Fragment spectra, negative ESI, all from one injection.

{"title": "S1", "pepmass": 493.2300, "chargeState": "1-", "peak_mz": [57.0348,59.0141,61.9882,68.9949,71.0131,73.0289,83.0499,85.0292,87.0088,95.0505,97.0662,99.0455,111.0454,112.9861,113.0614,137.0973,143.0715,447.2240], "height": [1.00,0.47,0.77,0.12,0.24,0.55,0.10,0.11,0.44,0.34,0.81,0.57,0.13,0.33,0.61,0.10,0.10,0.25], "ann": ["C3H5O-","C2H3O2-","","","C3H3O2-","C3H5O2-","C5H7O-","C4H5O2-","C3H3O3-","C6H7O-","C6H9O-","C5H7O2-","C6H7O2-","","C6H9O2-","C9H13O-","C7H11O3-","C21H35O10- (CH2O2 lost)"]}
ID: Ion formula C22H37O12-; adduct and structure open. Confidence 0.99. tR 1.7 min. Collision energy 28.

{"title": "S2", "pepmass": 223.0978, "chargeState": "1-", "peak_mz": [57.0348,59.0141,71.0495,95.0504,107.0506,115.0404,121.0662,123.0821,125.0612,135.0814,137.0975,139.0401,161.0975,179.1081,181.0873,181.1237,205.0870,223.0985], "height": [0.09,0.13,0.43,0.06,0.47,0.39,0.07,0.06,0.04,0.05,1.00,0.06,0.25,0.39,0.15,0.05,0.07,0.16], "ann": ["C3H5O- (C9H10O3 lost)","C2H3O2- (C10H12O2 lost)","C4H7O- (C8H8O3 lost)","C6H7O- (C6H8O3 lost)","C7H7O- (C5H8O3 lost)","C5H7O3- (C7H8O lost)","C8H9O- (C4H6O3 lost)","C8H11O- (C4H4O3 lost)","","C9H11O- (C3H4O3 lost)","C9H13O- (C3H2O3 lost)","C7H7O3- (C5H8O lost)","C11H13O- (CH2O3 lost)","C11H15O2- (CO2 lost)","C10H13O3- (C2H2O lost)","","C12H13O3- (H2O lost)","C12H15O4- (precursor)"]}
ID: Ion C12H15O4-, likely [M-H]- of C12H16O4; structure open. Confidence 1.00. tR 1.7 min. Collision energy 28.

{"title": "S3", "pepmass": 431.2293, "chargeState": "1-", "peak_mz": [57.0348,59.0141,61.9882,71.0130,73.0288,87.0089,89.0246,95.0506,97.0662,99.0454,112.9861,113.0613,125.0611,143.0716,159.0668,185.0819,385.1835,431.2270], "height": [0.43,0.28,0.14,0.10,0.12,1.00,0.09,0.15,0.39,0.29,0.17,0.22,0.11,0.40,0.08,0.11,0.10,0.76], "ann": ["C3H5O-","C2H3O2-","","C3H3O2-","C3H5O2-","C3H3O3-","C3H5O3-","C6H7O-","C6H9O-","C5H7O2-","","C6H9O2-","C7H9O2-","C7H11O3-","C7H11O4-","C9H13O4-","","C21H35O9- (precursor)"]}
ID: Ion formula probably C21H35O9-. Confidence 0.72. tR 1.7 min. Collision energy 28.

{"title": "S4", "pepmass": 317.1767, "chargeState": "1-", "peak_mz": [57.0348,59.0141,73.0289,87.0089,97.0661,99.0455,111.0455,112.9860,113.0610,152.0482,180.0431,205.0511,205.0853,220.1108,233.0820,248.1057,271.1195,317.1757], "height": [0.06,0.05,0.03,0.05,0.03,0.05,0.03,0.05,0.02,0.09,0.22,0.10,0.03,0.10,0.08,0.35,0.05,1.00], "ann": ["C3H5O-","C2H3O2-","C3H5O2-","C3H3O3-","C6H9O-","C5H7O2-","C6H7O2-","","C6H9O2-","C8H8O3-•","C9H8O4-•","C11H9O4- (C8H16 lost)","","C13H16O3-•","C13H13O4- (C6H12 lost)","C14H16O4-•","","C19H25O4- (precursor)"]}
ID: Ion C19H25O4-, likely [M-H]- of C19H26O4; structure open. Confidence 0.99. tR 1.7 min. Collision energy 28.
Structure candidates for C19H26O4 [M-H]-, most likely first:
  Cohulupone, CC(C)=CCC1(CC=C(C)C)C(=O)C(=O)C(C(=O)C(C)C)C1=O (0.49)
  not listed (0.51)

{"title": "S5", "pepmass": 343.1771, "chargeState": "1-", "peak_mz": [57.0348,59.0141,68.9951,71.0131,73.0289,87.0088,95.0506,97.0663,99.0455,111.0458,112.9859,113.0612,127.0407,129.0561,171.1035,285.1706,297.1351,343.1779], "height": [0.17,1.00,0.05,0.06,0.08,0.16,0.04,0.09,0.11,0.04,0.14,0.12,0.04,0.06,0.07,0.05,0.07,0.14], "ann": ["C3H5O-","C2H3O2-","","C3H3O2-","C3H5O2-","C3H3O3-","C6H7O-","C6H9O-","C5H7O2-","C6H7O2-","","C6H9O2-","C6H7O3-","C6H9O3-","C9H15O3- (C8H12O4 lost)","C15H25O5- (C2H2O2 lost)","C15H21O6- (C2H6O lost)","C17H27O7- (precursor)"]}
ID: Ion formula C17H27O7-; adduct and structure open. This ion alone may not settle the call. Confidence 0.96. tR 1.7 min. Collision energy 28.

{"title": "S6", "pepmass": 241.1085, "chargeState": "1-", "peak_mz": [57.0348,59.0141,71.0495,81.0343,85.0294,87.0088,97.0659,107.0504,111.0819,115.0401,137.0976,153.0923,179.1081,179.1442,197.1189,197.1549,223.0981,241.1084], "height": [0.07,0.06,0.12,0.16,0.04,1.00,0.07,0.05,0.12,0.08,0.08,0.26,0.11,0.08,0.05,0.48,0.06,0.26], "ann": ["C3H5O- (C9H12O4 lost)","C2H3O2- (C10H14O3 lost)","C4H7O- (C8H10O4 lost)","C5H5O- (C7H12O4 lost)","C4H5O2- (C8H12O3 lost)","C3H3O3- (C9H14O2 lost)","C6H9O- (C6H8O4 lost)","C7H7O- (C5H10O4 lost)","C7H11O- (C5H6O4 lost)","C5H7O3- (C7H10O2 lost)","C9H13O- (C3H4O4 lost)","C9H13O2- (C3H4O3 lost)","C11H15O2- (CH2O3 lost)","","C11H17O3- (CO2 lost)","","C12H15O4- (H2O lost)","C12H17O5- (precursor)"]}
ID: Ion formula C12H17O5-; adduct and structure open. Confidence 0.99. tR 1.7 min. Collision energy 28.

{"title": "S7", "pepmass": 259.1190, "chargeState": "1-", "peak_mz": [57.0347,59.0141,73.0287,87.0089,89.0245,95.0505,97.0660,99.0452,102.9489,111.0815,113.0612,127.0404,143.0712,146.9385,153.0931,213.1127,214.8269,259.1182], "height": [0.20,0.48,0.10,0.68,0.05,0.08,0.09,0.20,0.10,0.09,0.10,0.06,0.08,0.15,0.09,0.08,0.08,1.00], "ann": ["C3H5O-","C2H3O2-","C3H5O2- (C9H14O4 lost)","C3H3O3- (C9H16O3 lost)","C3H5O3- (C9H14O3 lost)","C6H7O- (C6H12O5 lost)","C6H9O- (C6H10O5 lost)","C5H7O2- (C7H12O4 lost)","","C7H11O- (C5H8O5 lost)","C6H9O2- (C6H10O4 lost)","C6H7O3- (C6H12O3 lost)","C7H11O3- (C5H8O3 lost)","","C9H13O2- (C3H6O4 lost)","C11H17O4- (CH2O2 lost)","","C12H19O6- (precursor)"]}
ID: Ion formula C12H19O6-; adduct and structure open. Confidence 0.99. tR 1.7 min. Collision energy 28.

{"title": "S8", "pepmass": 315.1821, "chargeState": "1-", "peak_mz": [57.0347,59.0141,71.0130,73.0287,83.0499,87.0089,87.0451,89.0244,95.0509,97.0661,99.0453,113.0611,127.0398,143.0712,255.1244,297.1720,300.9643,315.1816], "height": [0.22,0.44,0.14,0.10,0.06,0.28,0.06,0.07,0.06,0.09,0.07,0.15,0.07,0.09,0.07,0.08,0.08,1.00], "ann": ["C3H5O-","C2H3O2-","C3H3O2-","C3H5O2-","C5H7O-","C3H3O3-","C4H7O2-","C3H5O3-","C6H7O-","C6H9O-","C5H7O2-","C6H9O2-","C6H7O3- (C10H20O3 lost)","C7H11O3- (C9H16O3 lost)","C13H19O5- (C3H8O lost)","C16H25O5- (H2O lost)","","C16H27O6- (precursor)"]}
ID: Ion formula C16H27O6-; adduct and structure open. Confidence 0.96. tR 1.7 min. Collision energy 28.

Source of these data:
Organism or sample type: Mus musculus
Acquired on: Thermo Q Exactive HF hybrid Orbitrap
Study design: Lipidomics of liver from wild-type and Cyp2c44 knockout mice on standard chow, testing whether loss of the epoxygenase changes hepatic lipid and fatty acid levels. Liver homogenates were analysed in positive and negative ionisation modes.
Medium: standard chow diet
Material: liver
Dataset: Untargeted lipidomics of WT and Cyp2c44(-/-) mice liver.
